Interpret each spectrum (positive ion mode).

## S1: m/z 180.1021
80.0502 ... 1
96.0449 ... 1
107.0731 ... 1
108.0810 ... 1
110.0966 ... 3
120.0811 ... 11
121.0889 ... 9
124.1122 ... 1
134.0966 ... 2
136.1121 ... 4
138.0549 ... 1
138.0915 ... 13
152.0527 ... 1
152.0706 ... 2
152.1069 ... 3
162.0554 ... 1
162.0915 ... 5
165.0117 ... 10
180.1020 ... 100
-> Ion formula C10H14NO2+; adduct and structure open. Possibly formed in the source. Eluted at 2.8 min.
Peaks:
  m/z 180.1020 precursor
  m/z 162.0915 C10H12NO+ loss of H2O
  m/z 152.1069 C9H14NO+ loss of CO
  m/z 152.0706 C8H10NO2+ loss of C2H4
  m/z 138.0915 C8H12NO+ loss of C2H2O
  m/z 138.0549 C7H8NO2+ loss of C3H6
  m/z 136.1121 C9H14N+ loss of CO2
  m/z 134.0966 C9H12N+ loss of CH2O2
  m/z 124.1122 C8H14N+ loss of C2O2
  m/z 121.0889 C8H11N+•
  m/z 120.0811 C8H10N+ loss of C2H4O2
  m/z 110.0966 C7H12N+ loss of C3H2O2
  m/z 108.0810 C7H10N+ loss of C3H4O2
  m/z 96.0449 C5H6NO+ loss of C5H8O
  m/z 80.0502 C5H6N+

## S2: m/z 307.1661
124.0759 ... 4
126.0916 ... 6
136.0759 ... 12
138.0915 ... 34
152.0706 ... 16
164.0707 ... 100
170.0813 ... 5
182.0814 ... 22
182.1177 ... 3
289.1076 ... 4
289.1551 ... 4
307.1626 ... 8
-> Ion formula C16H23N2O4+; adduct and structure open. Eluted at 2.8 min.
Peaks:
  m/z 307.1626 precursor
  m/z 182.0814 C9H12NO3+
  m/z 170.0813 C8H12NO3+
  m/z 164.0707 C9H10NO2+
  m/z 152.0706 C8H10NO2+
  m/z 138.0915 C8H12NO+
  m/z 136.0759 C8H10NO+
  m/z 126.0916 C7H12NO+

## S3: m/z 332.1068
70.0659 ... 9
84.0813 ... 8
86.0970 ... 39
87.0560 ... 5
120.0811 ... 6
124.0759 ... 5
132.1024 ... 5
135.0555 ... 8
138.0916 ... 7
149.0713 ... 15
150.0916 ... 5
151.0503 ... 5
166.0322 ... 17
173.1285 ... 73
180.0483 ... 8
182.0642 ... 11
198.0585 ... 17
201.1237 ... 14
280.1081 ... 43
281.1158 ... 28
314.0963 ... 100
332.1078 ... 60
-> Likely formula C16H17N3O3S ([M+H]+, ion C16H18N3O3S+). Eluted at 2.5 min.
Peaks:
  m/z 332.1078 precursor
  m/z 314.0963 C16H16N3O2S+ loss of H2O
  m/z 281.1158 C16H15N3O2+•
  m/z 280.1081 C16H14N3O2+ loss of H4OS
  m/z 198.0585 C9H12NO2S+
  m/z 182.0642 C9H12NOS+
  m/z 180.0483 C9H10NOS+
  m/z 166.0322 C8H8NOS+
  m/z 151.0503 C7H7N2O2+
  m/z 150.0916 C9H12NO+
  m/z 149.0713 C8H9N2O+
  m/z 138.0916 C8H12NO+
  m/z 135.0555 C7H7N2O+
  m/z 124.0759 C7H10NO+
  m/z 120.0811 C8H10N+
  m/z 87.0560 C3H7N2O+
  m/z 86.0970 C5H12N+
  m/z 84.0813 C5H10N+
  m/z 70.0659 C4H8N+
Possible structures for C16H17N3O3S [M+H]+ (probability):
  COc1ccc2nc(SCc3[nH]cc(C)c(=O)c3CO)[nH]c2c1 (in silico) (15%)
  COc1ccc2nc(S(=O)Cc3[nH]cc(C)c(=O)c3C)[nH]c2c1 (11%)
  none of these (74%)

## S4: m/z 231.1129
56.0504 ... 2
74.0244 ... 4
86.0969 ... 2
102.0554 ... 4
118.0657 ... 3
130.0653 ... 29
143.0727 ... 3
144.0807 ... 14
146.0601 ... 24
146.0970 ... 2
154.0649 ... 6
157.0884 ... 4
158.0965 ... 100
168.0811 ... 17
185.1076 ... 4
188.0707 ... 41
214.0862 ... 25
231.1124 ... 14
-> Neutral formula C13H14N2O2 ([M+H]+); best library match Tetrahydroharman-3-carboxylic acid, SMILES CC1NC(C(=O)O)Cc2c1[nH]c1ccccc21. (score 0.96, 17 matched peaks). Eluted at 1.7 min.
Peaks:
  m/z 231.1124 precursor
  m/z 214.0862 C13H12NO2+ loss of NH3
  m/z 188.0707 C11H10NO2+ loss of C2H5N
  m/z 185.1076 C12H13N2+ loss of CH2O2
  m/z 168.0811 C12H10N+ loss of CH5NO2
  m/z 158.0965 C11H12N+ loss of C2H3NO2
  m/z 154.0649 C11H8N+ loss of C2H7NO2
  m/z 146.0601 C9H8NO+ loss of C4H7NO
  m/z 144.0807 C10H10N+ loss of C3H5NO2
  m/z 130.0653 C9H8N+ indolylmethyl (quinolinium)
  m/z 118.0657 C8H8N+
  m/z 102.0554 C4H8NO2+
  m/z 74.0244 C2H4NO2+
  m/z 56.0504 C3H6N+

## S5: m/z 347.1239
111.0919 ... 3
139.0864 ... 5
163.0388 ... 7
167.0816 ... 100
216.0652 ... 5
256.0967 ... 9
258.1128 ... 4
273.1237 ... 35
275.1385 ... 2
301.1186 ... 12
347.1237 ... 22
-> Likely formula C17H18N2O6 ([M+H]+, ion C17H19N2O6+). Eluted at 1.0 min.
Peaks:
  m/z 347.1237 precursor
  m/z 301.1186 C16H17N2O4+ loss of CH2O2
  m/z 273.1237 C15H17N2O3+ loss of C2H2O3
  m/z 256.0967 C15H14NO3+ loss of C2H5NO3
  m/z 216.0652 C12H10NO3+
  m/z 167.0816 C8H11N2O2+
  m/z 163.0388 C9H7O3+
  m/z 139.0864 C7H11N2O+

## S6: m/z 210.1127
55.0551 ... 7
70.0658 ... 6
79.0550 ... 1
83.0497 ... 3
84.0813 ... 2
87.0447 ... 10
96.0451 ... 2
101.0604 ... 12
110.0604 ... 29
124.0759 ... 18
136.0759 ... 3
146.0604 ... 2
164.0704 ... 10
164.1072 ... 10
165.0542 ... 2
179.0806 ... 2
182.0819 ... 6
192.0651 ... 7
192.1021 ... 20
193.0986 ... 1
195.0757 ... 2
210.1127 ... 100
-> Ion formula C11H16NO3+; adduct and structure open. Eluted at 0.6 min.
Peaks:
  m/z 210.1127 precursor
  m/z 192.1021 C11H14NO2+ loss of H2O
  m/z 182.0819 C9H12NO3+ loss of C2H4
  m/z 165.0542 C9H9O3+ loss of C2H7N
  m/z 164.1072 C10H14NO+ loss of CH2O2
  m/z 164.0704 C9H10NO2+ loss of C2H6O
  m/z 146.0604 C9H8NO+ loss of C2H8O2
  m/z 136.0759 C8H10NO+ loss of C3H6O2
  m/z 124.0759 C7H10NO+ loss of C4H6O2
  m/z 110.0604 C6H8NO+
  m/z 101.0604 C5H9O2+
  m/z 96.0451 C5H6NO+
  m/z 87.0447 C4H7O2+
  m/z 84.0813 C5H10N+
  m/z 83.0497 C5H7O+
  m/z 79.0550 C6H7+
  m/z 70.0658 C4H8N+
  m/z 55.0551 C4H7+

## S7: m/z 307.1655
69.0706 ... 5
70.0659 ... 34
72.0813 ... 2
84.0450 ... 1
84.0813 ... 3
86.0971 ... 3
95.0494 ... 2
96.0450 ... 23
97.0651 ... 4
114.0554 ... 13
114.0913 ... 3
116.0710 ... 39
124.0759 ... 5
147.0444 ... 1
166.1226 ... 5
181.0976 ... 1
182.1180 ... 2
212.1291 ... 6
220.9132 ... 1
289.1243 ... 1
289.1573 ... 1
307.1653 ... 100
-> Ion formula C16H23N2O4+; adduct and structure open. Likely class: Carboxylic acids and derivatives. Eluted at 2.0 min.
Peaks:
  m/z 307.1653 precursor
  m/z 212.1291 C11H18NO3+ loss of C5H5NO
  m/z 182.1180 C10H16NO2+
  m/z 166.1226 C10H16NO+
  m/z 124.0759 C7H10NO+
  m/z 116.0710 C5H10NO2+
  m/z 114.0913 C6H12NO+
  m/z 114.0554 C5H8NO2+
  m/z 97.0651 C6H9O+
  m/z 96.0450 C5H6NO+
  m/z 95.0494 C6H7O+
  m/z 86.0971 C5H12N+
  m/z 84.0813 C5H10N+
  m/z 72.0813 C4H10N+
  m/z 70.0659 C4H8N+
  m/z 69.0706 C5H9+

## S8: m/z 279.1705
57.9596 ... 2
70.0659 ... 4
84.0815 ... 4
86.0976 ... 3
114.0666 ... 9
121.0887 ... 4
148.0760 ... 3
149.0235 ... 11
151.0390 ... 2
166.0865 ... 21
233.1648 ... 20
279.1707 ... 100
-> Ion formula probably C15H23N2O3+. Eluted at 1.4 min.
Peaks:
  m/z 279.1707 precursor
  m/z 233.1648 C14H21N2O+ loss of CH2O2
  m/z 166.0865 C9H12NO2+
  m/z 151.0390 C8H7O3+
  m/z 149.0235 C8H5O3+
  m/z 148.0760 C9H10NO+
  m/z 121.0887 C8H11N+•
  m/z 86.0976 C5H12N+
  m/z 84.0815 C5H10N+
  m/z 70.0659 C4H8N+

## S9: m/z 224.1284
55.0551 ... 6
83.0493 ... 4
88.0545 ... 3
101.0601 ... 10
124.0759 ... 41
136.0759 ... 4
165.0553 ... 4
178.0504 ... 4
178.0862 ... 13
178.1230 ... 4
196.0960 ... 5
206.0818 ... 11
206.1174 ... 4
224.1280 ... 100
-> Ion formula C12H18NO3+; adduct and structure open. Eluted at 1.2 min.
Peaks:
  m/z 224.1280 precursor
  m/z 206.1174 C12H16NO2+ loss of H2O
  m/z 178.1230 C11H16NO+ loss of CH2O2
  m/z 178.0862 C10H12NO2+ loss of C2H6O
  m/z 165.0553 C9H9O3+ loss of C3H9N
  m/z 136.0759 C8H10NO+ loss of C4H8O2
  m/z 124.0759 C7H10NO+
  m/z 101.0601 C5H9O2+
  m/z 83.0493 C5H7O+
  m/z 55.0551 C4H7+

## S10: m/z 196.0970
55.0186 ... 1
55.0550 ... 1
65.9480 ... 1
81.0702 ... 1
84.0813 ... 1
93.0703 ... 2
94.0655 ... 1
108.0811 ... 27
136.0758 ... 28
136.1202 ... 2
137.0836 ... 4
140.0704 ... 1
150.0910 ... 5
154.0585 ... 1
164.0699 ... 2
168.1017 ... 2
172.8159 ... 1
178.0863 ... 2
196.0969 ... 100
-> Ion formula C10H14NO3+; adduct and structure open. Eluted at 2.6 min.
Peaks:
  m/z 196.0969 precursor
  m/z 178.0863 C10H12NO2+ loss of H2O
  m/z 168.1017 C9H14NO2+ loss of CO
  m/z 150.0910 C9H12NO+ loss of CH2O2
  m/z 140.0704 C7H10NO2+ loss of C3H4O
  m/z 137.0836 C8H11NO+•
  m/z 136.0758 C8H10NO+ loss of C2H4O2
  m/z 108.0811 C7H10N+ loss of C3H4O3
  m/z 93.0703 C7H9+

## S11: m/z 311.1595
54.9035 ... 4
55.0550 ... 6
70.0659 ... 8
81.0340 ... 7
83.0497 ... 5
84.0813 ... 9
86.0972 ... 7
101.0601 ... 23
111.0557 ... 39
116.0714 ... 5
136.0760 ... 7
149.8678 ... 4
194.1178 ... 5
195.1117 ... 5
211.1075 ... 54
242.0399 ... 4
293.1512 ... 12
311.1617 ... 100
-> Ion formula probably C15H23N2O5+. Another ion of the same compound would help confirm this. Eluted at 1.0 min.
Peaks:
  m/z 311.1617 precursor
  m/z 293.1512 C15H21N2O4+ loss of H2O
  m/z 211.1075 C10H15N2O3+
  m/z 194.1178 C11H16NO2+
  m/z 136.0760 C8H10NO+
  m/z 116.0714 C5H10NO2+
  m/z 111.0557 C5H7N2O+
  m/z 101.0601 C5H9O2+
  m/z 86.0972 C5H12N+
  m/z 84.0813 C5H10N+
  m/z 83.0497 C5H7O+
  m/z 81.0340 C5H5O+
  m/z 70.0659 C4H8N+
  m/z 55.0550 C4H7+

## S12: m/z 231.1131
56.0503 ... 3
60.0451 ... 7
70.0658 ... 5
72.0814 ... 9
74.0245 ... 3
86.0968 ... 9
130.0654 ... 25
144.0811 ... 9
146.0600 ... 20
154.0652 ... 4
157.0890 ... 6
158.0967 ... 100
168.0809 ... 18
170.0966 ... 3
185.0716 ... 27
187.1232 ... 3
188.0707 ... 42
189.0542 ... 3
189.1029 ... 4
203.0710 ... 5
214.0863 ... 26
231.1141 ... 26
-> Tetrahydroharman-3-carboxylic acid, C13H14N2O2, [M+H]+, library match (level 2). SMILES CC1NC(C(=O)O)Cc2c1[nH]c1ccccc21. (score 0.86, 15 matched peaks). Eluted at 2.2 min.
Peaks:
  m/z 231.1141 precursor
  m/z 214.0863 C13H12NO2+ loss of NH3
  m/z 188.0707 C11H10NO2+ loss of C2H5N
  m/z 187.1232 C12H15N2+ loss of CO2
  m/z 170.0966 C12H12N+ loss of CH3NO2
  m/z 168.0809 C12H10N+ loss of CH5NO2
  m/z 158.0967 C11H12N+ loss of C2H3NO2
  m/z 154.0652 C11H8N+ loss of C2H7NO2
  m/z 146.0600 C9H8NO+ loss of C4H7NO
  m/z 144.0811 C10H10N+ loss of C3H5NO2
  m/z 130.0654 C9H8N+ indolylmethyl (quinolinium)
  m/z 74.0245 C2H4NO2+
  m/z 56.0503 C3H6N+

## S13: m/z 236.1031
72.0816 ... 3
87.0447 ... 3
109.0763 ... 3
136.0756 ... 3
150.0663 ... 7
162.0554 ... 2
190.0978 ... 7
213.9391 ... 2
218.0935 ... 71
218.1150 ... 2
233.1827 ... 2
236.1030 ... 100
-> Likely formula C11H13N3O3 ([M+H]+, ion C11H14N3O3+). Eluted at 1.0 min.
Peaks:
  m/z 236.1030 precursor
  m/z 218.0935 C11H12N3O2+ loss of H2O
  m/z 190.0978 C10H12N3O+ loss of CH2O2
  m/z 150.0663 C7H8N3O+ loss of C4H6O2
  m/z 87.0447 C4H7O2+

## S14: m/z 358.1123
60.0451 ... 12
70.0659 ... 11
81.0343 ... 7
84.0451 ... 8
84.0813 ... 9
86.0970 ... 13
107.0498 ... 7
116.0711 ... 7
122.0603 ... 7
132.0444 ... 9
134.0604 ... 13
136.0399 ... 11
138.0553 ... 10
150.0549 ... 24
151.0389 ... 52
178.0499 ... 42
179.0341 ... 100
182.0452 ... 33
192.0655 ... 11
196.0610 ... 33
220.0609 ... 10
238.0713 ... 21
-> Ion formula C15H20NO9+; adduct and structure open. Likely class: Carboxylic acids and derivatives. Eluted at 0.8 min.
Peaks:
  m/z 238.0713 C11H12NO5+
  m/z 220.0609 C11H10NO4+
  m/z 196.0610 C9H10NO4+
  m/z 192.0655 C10H10NO3+
  m/z 182.0452 C8H8NO4+
  m/z 179.0341 C9H7O4+
  m/z 178.0499 C9H8NO3+
  m/z 151.0389 C8H7O3+
  m/z 150.0549 C8H8NO2+
  m/z 138.0553 C7H8NO2+
  m/z 136.0399 C7H6NO2+
  m/z 134.0604 C8H8NO+
  m/z 132.0444 C8H6NO+
  m/z 122.0603 C7H8NO+
  m/z 116.0711 C5H10NO2+
  m/z 107.0498 C7H7O+
  m/z 86.0970 C5H12N+
  m/z 84.0813 C5H10N+
  m/z 84.0451 C4H6NO+
  m/z 81.0343 C5H5O+
  m/z 70.0659 C4H8N+
  m/z 60.0451 C2H6NO+

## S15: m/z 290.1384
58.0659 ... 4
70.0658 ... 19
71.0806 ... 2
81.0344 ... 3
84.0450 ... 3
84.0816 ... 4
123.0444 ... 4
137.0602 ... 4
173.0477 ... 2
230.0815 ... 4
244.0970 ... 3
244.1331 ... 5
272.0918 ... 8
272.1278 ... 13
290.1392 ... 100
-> Ion formula C16H20NO4+; adduct and structure open. Eluted at 1.2 min.
Peaks:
  m/z 290.1392 precursor
  m/z 272.1278 C16H18NO3+ loss of H2O
  m/z 244.1331 C15H18NO2+ loss of CH2O2
  m/z 244.0970 C14H14NO3+ loss of C2H6O
  m/z 230.0815 C13H12NO3+ loss of C3H8O
  m/z 173.0477 C10H7NO2+•
  m/z 137.0602 C8H9O2+
  m/z 123.0444 C7H7O2+
  m/z 84.0816 C5H10N+
  m/z 84.0450 C4H6NO+
  m/z 81.0344 C5H5O+
  m/z 70.0658 C4H8N+
  m/z 58.0659 C3H8N+
Possible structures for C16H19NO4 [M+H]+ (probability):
  Benzoylecgonine, CN1C2CCC1C(C(=O)O)C(OC(=O)c1ccccc1)C2 (26%)
  none of these (74%)

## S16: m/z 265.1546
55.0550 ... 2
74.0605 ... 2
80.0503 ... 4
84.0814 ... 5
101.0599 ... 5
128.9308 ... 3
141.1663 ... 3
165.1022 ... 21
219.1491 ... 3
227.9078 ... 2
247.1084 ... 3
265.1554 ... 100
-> Ion formula C14H21N2O3+; adduct and structure open. Eluted at 0.9 min.
Peaks:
  m/z 265.1554 precursor
  m/z 219.1491 C13H19N2O+ loss of CH2O2
  m/z 165.1022 C9H13N2O+
  m/z 101.0599 C5H9O2+
  m/z 84.0814 C5H10N+
  m/z 80.0503 C5H6N+
  m/z 74.0605 C3H8NO+
  m/z 55.0550 C4H7+

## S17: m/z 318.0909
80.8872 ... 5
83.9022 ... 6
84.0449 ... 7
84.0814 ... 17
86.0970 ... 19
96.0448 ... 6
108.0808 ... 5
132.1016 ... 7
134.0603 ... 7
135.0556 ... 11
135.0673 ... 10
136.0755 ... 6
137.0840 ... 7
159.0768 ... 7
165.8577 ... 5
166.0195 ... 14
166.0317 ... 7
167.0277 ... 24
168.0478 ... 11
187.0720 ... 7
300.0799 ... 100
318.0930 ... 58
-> Likely formula C15H15N3O3S ([M+H]+, ion C15H16N3O3S+). Eluted at 0.9 min.
Peaks:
  m/z 318.0930 precursor
  m/z 300.0799 C15H14N3O2S+ loss of H2O
  m/z 168.0478 C8H10NOS+
  m/z 167.0277 C7H7N2OS+
  m/z 166.0317 C8H8NOS+
  m/z 166.0195 C7H6N2OS+•
  m/z 159.0768 C6H11N2O3+
  m/z 136.0755 C8H10NO+
  m/z 135.0673 C8H9NO+•
  m/z 135.0556 C7H7N2O+
  m/z 134.0603 C8H8NO+
  m/z 108.0808 C7H10N+
  m/z 96.0448 C5H6NO+
  m/z 84.0814 C5H10N+
  m/z 84.0449 C4H6NO+
Possible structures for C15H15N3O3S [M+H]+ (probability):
  Cc1c(CSc2nc3ccc(O)cc3[nH]2)[nH]cc(CO)c1=O (in silico) (10%)
  none of these (90%)

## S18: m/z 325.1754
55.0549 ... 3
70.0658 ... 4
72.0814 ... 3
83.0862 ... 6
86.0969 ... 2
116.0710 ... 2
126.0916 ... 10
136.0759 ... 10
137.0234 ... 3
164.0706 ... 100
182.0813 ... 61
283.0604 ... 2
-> Ion formula probably C16H25N2O5+. Another ion of the same compound would help confirm this. Eluted at 2.6 min.
Peaks:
  m/z 182.0813 C9H12NO3+
  m/z 164.0706 C9H10NO2+
  m/z 136.0759 C8H10NO+
  m/z 126.0916 C7H12NO+
  m/z 83.0862 C6H11+
  m/z 70.0658 C4H8N+

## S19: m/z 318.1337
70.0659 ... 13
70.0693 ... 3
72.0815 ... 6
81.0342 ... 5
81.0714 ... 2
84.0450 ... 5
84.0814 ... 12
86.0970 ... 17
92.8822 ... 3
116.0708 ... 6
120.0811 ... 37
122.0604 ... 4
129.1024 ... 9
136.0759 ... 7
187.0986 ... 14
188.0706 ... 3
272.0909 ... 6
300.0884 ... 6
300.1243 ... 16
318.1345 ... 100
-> Ion formula probably C17H20NO5+. Eluted at 2.3 min.
Peaks:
  m/z 318.1345 precursor
  m/z 300.1243 C17H18NO4+ loss of H2O
  m/z 188.0706 C11H10NO2+
  m/z 136.0759 C8H10NO+
  m/z 122.0604 C7H8NO+
  m/z 120.0811 C8H10N+
  m/z 116.0708 C5H10NO2+
  m/z 86.0970 C5H12N+
  m/z 84.0814 C5H10N+
  m/z 84.0450 C4H6NO+
  m/z 81.0342 C5H5O+
  m/z 72.0815 C4H10N+
  m/z 70.0659 C4H8N+

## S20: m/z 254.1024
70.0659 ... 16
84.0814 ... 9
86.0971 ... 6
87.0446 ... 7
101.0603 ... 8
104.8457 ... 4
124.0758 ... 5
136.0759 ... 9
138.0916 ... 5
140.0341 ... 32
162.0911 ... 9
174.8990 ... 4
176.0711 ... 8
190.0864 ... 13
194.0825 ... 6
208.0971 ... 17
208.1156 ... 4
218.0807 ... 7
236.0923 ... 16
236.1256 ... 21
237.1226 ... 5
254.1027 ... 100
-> Ion formula C12H16NO5+; adduct and structure open. Eluted at 0.7 min.
Peaks:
  m/z 254.1027 precursor
  m/z 236.0923 C12H14NO4+ loss of H2O
  m/z 208.0971 C11H14NO3+ loss of CH2O2
  m/z 194.0825 C10H12NO3+ loss of C2H4O2
  m/z 190.0864 C11H12NO2+ loss of CH2O2 + H2O
  m/z 176.0711 C10H10NO2+ loss of C2H6O3
  m/z 162.0911 C10H12NO+ loss of C2H4O4
  m/z 140.0341 C6H6NO3+
  m/z 138.0916 C8H12NO+
  m/z 136.0759 C8H10NO+
  m/z 124.0758 C7H10NO+
  m/z 101.0603 C5H9O2+
  m/z 87.0446 C4H7O2+
  m/z 86.0971 C5H12N+
  m/z 84.0814 C5H10N+
  m/z 70.0659 C4H8N+

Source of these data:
Organism: Homo sapiens
MS platform: Q Exactive
Sample: material: feces; time: visit T1; method: C18 reverse phase, ESI positive, Q Exactive; extract: methanol-water (1:1); clinical group: rheumatoid arthritis; treatment: anti-inflammatory diet
Dataset: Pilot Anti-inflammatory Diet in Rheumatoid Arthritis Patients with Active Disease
